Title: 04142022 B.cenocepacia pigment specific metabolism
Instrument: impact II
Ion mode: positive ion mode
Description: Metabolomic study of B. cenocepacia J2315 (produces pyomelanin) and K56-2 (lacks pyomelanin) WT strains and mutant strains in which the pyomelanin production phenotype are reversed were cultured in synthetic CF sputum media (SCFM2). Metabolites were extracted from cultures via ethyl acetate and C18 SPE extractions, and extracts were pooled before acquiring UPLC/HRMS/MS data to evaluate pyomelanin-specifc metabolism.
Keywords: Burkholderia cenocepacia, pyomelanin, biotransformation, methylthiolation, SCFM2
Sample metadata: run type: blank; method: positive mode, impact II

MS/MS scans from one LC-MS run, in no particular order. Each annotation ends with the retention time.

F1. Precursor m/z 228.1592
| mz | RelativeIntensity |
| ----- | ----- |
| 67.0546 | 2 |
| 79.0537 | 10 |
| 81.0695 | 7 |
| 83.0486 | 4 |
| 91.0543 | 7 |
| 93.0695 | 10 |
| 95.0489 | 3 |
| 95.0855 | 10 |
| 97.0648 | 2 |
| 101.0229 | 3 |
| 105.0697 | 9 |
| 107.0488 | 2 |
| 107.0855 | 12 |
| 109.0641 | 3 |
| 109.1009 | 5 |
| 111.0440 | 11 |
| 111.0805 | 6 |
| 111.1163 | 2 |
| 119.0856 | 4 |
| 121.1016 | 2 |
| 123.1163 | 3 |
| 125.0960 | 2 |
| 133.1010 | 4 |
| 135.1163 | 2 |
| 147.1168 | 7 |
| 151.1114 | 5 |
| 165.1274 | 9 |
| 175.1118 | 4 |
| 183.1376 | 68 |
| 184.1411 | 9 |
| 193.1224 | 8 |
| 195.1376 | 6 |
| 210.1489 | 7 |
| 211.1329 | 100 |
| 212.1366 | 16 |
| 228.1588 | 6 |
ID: Composition C12H22NO3+; not identified further. Confidence 0.99. tR 4.85 min.
Peak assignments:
- 79.0537 C6H7+
- 81.0695 C6H9+
- 83.0486 C5H7O+
- 91.0543 C7H7+
- 93.0695 C7H9+
- 95.0855 C7H11+
- 105.0697 C8H9+
- 107.0855 C8H11+
- 109.1009 C8H13+
- 111.0440 C6H7O2+
- 111.0805 C7H11O+
- 119.0856 C9H11+
- 147.1168 C11H15+ loss of CH7NO3
- 151.1114 C10H15O+ loss of C2H7NO2
- 165.1274 C11H17O+ loss of CH5NO2
- 175.1118 C12H15O+ loss of 2 H2O + NH3
- 183.1376 C11H19O2+ loss of CH3NO
- 193.1224 C12H17O2+ loss of H2O + NH3
- 210.1489 C12H20NO2+ loss of H2O
- 211.1329 C12H19O3+ loss of NH3
- 228.1588 C12H22NO3+ precursor

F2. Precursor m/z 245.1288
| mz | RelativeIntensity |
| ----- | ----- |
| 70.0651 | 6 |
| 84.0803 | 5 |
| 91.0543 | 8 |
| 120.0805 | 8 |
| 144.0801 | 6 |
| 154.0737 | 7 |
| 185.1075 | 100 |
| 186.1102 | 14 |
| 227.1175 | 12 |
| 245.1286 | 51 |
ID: C14H17N2O2+; most likely C14H16N2O2 as [M+H]+. No structure assigned. Confidence 0.97. tR 3.64 min.
Peak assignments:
- 70.0651 C4H8N+
- 84.0803 C5H10N+
- 91.0543 C7H7+
- 120.0805 C8H10N+
- 144.0801 C10H10N+
- 185.1075 C12H13N2+ loss of C2H4O2
- 227.1175 C14H15N2O+ loss of H2O
- 245.1286 C14H17N2O2+ precursor

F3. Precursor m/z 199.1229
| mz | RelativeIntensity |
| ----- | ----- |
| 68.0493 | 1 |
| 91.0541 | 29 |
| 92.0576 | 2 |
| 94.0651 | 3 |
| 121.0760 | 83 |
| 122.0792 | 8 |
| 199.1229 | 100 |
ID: C13H15N2+; most likely C13H14N2 as [M+H]+. No structure assigned. Confidence 1.00. tR 3.44 min.
Peak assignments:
- 91.0541 C7H7+
- 121.0760 C7H9N2+ loss of C6H6
- 199.1229 C13H15N2+ precursor

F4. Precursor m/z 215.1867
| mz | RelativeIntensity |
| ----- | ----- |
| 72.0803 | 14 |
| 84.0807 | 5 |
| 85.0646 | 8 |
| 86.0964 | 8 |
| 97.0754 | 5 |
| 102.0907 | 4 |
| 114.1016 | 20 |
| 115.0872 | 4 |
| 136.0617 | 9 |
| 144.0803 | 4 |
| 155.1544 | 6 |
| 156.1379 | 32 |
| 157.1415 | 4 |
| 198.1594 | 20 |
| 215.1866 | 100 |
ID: C10H23N4O+; most likely C10H22N4O as [M+H]+. No structure assigned. Confidence 0.99. tR 1.08 min.
Candidates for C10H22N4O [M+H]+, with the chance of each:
- CC(C)CC(=O)NCCCCNC(=N)N (in silico) 10%
- N-[4-(diaminomethylideneamino)butyl]pentanamide, CCCCC(=O)NCCCCNC(=N)N (in silico) 3%
- other 87%
Peak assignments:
- 72.0803 C4H10N+
- 84.0807 C5H10N+
- 85.0646 C5H9O+
- 86.0964 C5H12N+
- 97.0754 C5H9N2+
- 102.0907 C5H12NO+
- 114.1016 C5H12N3+
- 115.0872 C5H11N2O+
- 155.1544 C9H19N2+ loss of CH4N2O
- 156.1379 C9H18NO+ loss of CH5N3
- 198.1594 C10H20N3O+ loss of NH3
- 215.1866 C10H23N4O+ precursor

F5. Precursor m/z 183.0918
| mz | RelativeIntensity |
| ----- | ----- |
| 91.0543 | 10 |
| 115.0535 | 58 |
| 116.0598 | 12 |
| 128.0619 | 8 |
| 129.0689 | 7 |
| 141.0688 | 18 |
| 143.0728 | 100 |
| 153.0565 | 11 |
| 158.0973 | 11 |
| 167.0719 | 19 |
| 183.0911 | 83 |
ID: Composition C12H11N2+; not identified further. Confidence 0.99. tR 4.21 min.
Peak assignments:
- 91.0543 C7H7+ loss of C5H4N2
- 115.0535 C9H7+ loss of C3H4N2
- 129.0689 C10H9+ loss of C2H2N2
- 141.0688 C11H9+ loss of CH2N2
- 143.0728 C10H9N+•
- 153.0565 C11H7N+•
- 167.0719 C12H9N+•
- 183.0911 C12H11N2+ precursor

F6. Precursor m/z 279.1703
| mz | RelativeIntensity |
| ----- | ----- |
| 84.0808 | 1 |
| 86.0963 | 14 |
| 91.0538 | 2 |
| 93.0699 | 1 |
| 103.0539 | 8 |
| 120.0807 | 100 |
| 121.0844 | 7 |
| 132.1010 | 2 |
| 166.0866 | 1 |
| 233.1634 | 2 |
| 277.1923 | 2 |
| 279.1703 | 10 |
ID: [M+H]+, C15H22N2O3, CC(C)CC(NC(=O)C(N)Cc1ccccc1)C(=O)O, H-Phe-Leu-OH [level 2] The isomer Phenylalanylisoleucine (CCC(C)C(NC(=O)C(N)Cc1ccccc1)C(=O)O) fits about as well. tR 4.34 min.
Peak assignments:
- 84.0808 C5H10N+
- 86.0963 C5H12N+
- 103.0539 C8H7+
- 120.0807 C8H10N+
- 132.1010 C6H14NO2+
- 233.1634 C14H21N2O+ loss of CH2O2
- 279.1703 C15H23N2O3+ precursor

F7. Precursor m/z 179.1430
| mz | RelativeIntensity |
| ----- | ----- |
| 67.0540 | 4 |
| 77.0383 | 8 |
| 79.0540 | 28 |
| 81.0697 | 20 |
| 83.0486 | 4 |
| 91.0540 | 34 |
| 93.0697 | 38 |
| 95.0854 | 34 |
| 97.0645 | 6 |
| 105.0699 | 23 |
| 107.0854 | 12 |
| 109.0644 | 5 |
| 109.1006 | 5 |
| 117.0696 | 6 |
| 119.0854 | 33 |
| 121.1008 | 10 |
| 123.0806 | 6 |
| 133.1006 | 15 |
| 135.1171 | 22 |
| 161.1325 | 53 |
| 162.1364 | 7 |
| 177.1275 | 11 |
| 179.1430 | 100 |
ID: Composition C12H19O+; not identified further. Confidence 1.00. tR 5.59 min.
Peak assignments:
- 67.0540 C5H7+
- 77.0383 C6H5+
- 79.0540 C6H7+
- 81.0697 C6H9+ loss of C6H10O
- 83.0486 C5H7O+ loss of C7H12
- 91.0540 C7H7+ loss of C5H12O
- 93.0697 C7H9+ loss of C5H10O
- 95.0854 C7H11+ loss of C5H8O
- 97.0645 C6H9O+ loss of C6H10
- 105.0699 C8H9+ loss of C4H10O
- 107.0854 C8H11+ loss of C4H8O
- 109.0644 C7H9O+ loss of C5H10
- 109.1006 C8H13+ loss of C4H6O
- 117.0696 C9H9+ loss of C3H10O
- 119.0854 C9H11+ loss of C3H8O
- 121.1008 C9H13+ loss of C3H6O
- 123.0806 C8H11O+ loss of C4H8
- 133.1006 C10H13+ loss of C2H6O
- 135.1171 C10H15+ loss of C2H4O
- 161.1325 C12H17+ loss of H2O
- 179.1430 C12H19O+ precursor

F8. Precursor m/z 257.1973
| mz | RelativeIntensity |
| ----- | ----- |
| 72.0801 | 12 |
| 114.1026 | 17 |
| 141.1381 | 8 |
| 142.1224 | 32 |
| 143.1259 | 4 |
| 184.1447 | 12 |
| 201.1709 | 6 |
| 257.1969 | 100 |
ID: C12H25N4O2+; most likely C12H24N4O2 as [M+H]+. No structure assigned. Confidence 0.95. tR 1.07 min.
Peak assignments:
- 72.0801 C4H10N+
- 114.1026 C5H12N3+
- 141.1381 C8H17N2+
- 142.1224 C8H16NO+
- 184.1447 C9H18N3O+ loss of C3H7NO
- 201.1709 C9H21N4O+ loss of C3H4O
- 257.1969 C12H25N4O2+ precursor

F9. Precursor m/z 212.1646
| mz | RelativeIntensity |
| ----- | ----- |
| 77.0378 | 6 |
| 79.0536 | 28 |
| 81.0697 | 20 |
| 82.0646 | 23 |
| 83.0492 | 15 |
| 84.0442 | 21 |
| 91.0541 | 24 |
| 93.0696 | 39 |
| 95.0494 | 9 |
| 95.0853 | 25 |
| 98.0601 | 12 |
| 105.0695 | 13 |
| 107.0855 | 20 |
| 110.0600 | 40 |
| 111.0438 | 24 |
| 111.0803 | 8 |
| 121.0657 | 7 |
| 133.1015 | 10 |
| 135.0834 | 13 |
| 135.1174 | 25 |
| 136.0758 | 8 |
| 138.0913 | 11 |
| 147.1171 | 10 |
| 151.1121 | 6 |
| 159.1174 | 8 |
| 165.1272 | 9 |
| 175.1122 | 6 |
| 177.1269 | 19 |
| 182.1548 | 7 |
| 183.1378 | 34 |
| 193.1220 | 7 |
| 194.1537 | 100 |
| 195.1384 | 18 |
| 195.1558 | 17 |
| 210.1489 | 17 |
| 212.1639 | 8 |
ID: Composition C12H22NO2+; not identified further. Confidence 1.00. tR 4.94 min.
Peak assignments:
- 77.0378 C6H5+
- 79.0536 C6H7+
- 81.0697 C6H9+
- 82.0646 C5H8N+
- 83.0492 C5H7O+
- 84.0442 C4H6NO+
- 91.0541 C7H7+
- 93.0696 C7H9+
- 95.0494 C6H7O+
- 95.0853 C7H11+
- 98.0601 C5H8NO+
- 105.0695 C8H9+
- 107.0855 C8H11+
- 110.0600 C6H8NO+
- 111.0438 C6H7O2+
- 111.0803 C7H11O+
- 133.1015 C10H13+ loss of C2H9NO2
- 135.1174 C10H15+ loss of C2H7NO2
- 138.0913 C8H12NO+ loss of C4H10O
- 147.1171 C11H15+ loss of CH7NO2
- 151.1121 C10H15O+ loss of C2H7NO
- 159.1174 C12H15+ loss of 2 H2O + NH3
- 165.1272 C11H17O+ loss of CH5NO
- 177.1269 C12H17O+ loss of H2O + NH3
- 183.1378 C11H19O2+ loss of CH3N
- 194.1537 C12H20NO+ loss of H2O
- 195.1384 C12H19O2+ loss of NH3
- 212.1639 C12H22NO2+ precursor

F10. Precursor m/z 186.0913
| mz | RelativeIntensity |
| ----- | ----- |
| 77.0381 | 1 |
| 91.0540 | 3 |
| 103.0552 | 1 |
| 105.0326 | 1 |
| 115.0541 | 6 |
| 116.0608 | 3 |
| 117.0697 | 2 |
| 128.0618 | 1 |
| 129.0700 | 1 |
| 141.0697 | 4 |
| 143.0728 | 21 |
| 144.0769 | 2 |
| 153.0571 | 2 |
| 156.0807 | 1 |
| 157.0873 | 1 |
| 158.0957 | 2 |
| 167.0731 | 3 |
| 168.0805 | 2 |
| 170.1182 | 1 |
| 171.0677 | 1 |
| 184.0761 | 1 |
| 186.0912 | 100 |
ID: C12H12NO+; most likely C12H11NO as [M+H]+. No structure assigned. Confidence 0.98. tR 4.08 min.
Peak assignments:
- 91.0540 C7H7+ loss of C5H5NO
- 105.0326 C7H5O+ loss of C5H7N
- 115.0541 C9H7+ loss of C3H5NO
- 116.0608 C9H8+•
- 117.0697 C9H9+ loss of C3H3NO
- 129.0700 C10H9+ loss of C2H3NO
- 141.0697 C11H9+ loss of CH3NO
- 143.0728 C10H9N+•
- 156.0807 C11H10N+ loss of CH2O
- 158.0957 C11H12N+ loss of CO
- 167.0731 C12H9N+•
- 168.0805 C12H10N+ loss of H2O
- 186.0912 C12H12NO+ precursor

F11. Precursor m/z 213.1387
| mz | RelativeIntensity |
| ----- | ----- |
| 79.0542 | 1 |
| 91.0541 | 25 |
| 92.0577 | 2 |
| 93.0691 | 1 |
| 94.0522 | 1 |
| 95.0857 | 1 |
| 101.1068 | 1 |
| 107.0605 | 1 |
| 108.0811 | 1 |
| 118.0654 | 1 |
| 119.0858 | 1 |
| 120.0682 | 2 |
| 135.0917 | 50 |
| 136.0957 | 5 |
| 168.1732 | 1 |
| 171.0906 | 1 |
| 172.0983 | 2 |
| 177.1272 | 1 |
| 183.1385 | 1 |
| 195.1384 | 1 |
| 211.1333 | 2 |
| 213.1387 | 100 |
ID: C14H17N2+; most likely C14H16N2 as [M+H]+. No structure assigned. Confidence 0.93. tR 4.29 min.
Peak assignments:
- 91.0541 C7H7+
- 135.0917 C8H11N2+ loss of C6H6

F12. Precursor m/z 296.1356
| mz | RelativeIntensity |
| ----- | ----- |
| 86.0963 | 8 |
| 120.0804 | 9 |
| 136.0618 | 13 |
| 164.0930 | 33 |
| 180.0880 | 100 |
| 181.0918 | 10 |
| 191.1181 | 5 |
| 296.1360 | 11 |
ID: C12H18N5O4+; most likely C12H17N5O4 as [M+H]+. No structure assigned. Confidence 0.80. tR 1.17 min.
Peak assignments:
- 86.0963 C5H12N+
- 120.0804 C8H10N+
- 136.0618 C5H6N5+
- 164.0930 C7H10N5+
- 180.0880 C7H10N5O+
- 191.1181 C11H15N2O+
- 296.1360 C12H18N5O4+ precursor

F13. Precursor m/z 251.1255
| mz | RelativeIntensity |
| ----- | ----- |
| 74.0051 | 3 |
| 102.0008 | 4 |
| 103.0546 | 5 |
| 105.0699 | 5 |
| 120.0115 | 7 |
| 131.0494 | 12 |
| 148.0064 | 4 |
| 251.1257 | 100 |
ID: Composition C12H20NaO4+; not identified further. This ion alone may not settle the call. Confidence 0.96. tR 5.26 min.
Peak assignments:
- 103.0546 C8H7+
- 105.0699 C8H9+
- 131.0494 C9H7O+
- 251.1257 C12H20NaO4+ precursor

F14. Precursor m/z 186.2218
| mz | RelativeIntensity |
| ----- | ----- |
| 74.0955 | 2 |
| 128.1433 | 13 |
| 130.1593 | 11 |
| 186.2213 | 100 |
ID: Composition C12H28N+; not identified further. Class: Organonitrogen compounds. Confidence 1.00. tR 5.57 min.
Peak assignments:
- 74.0955 C4H12N+
- 128.1433 C8H18N+ loss of C4H10
- 130.1593 C8H20N+ loss of C4H8
- 186.2213 C12H28N+ precursor
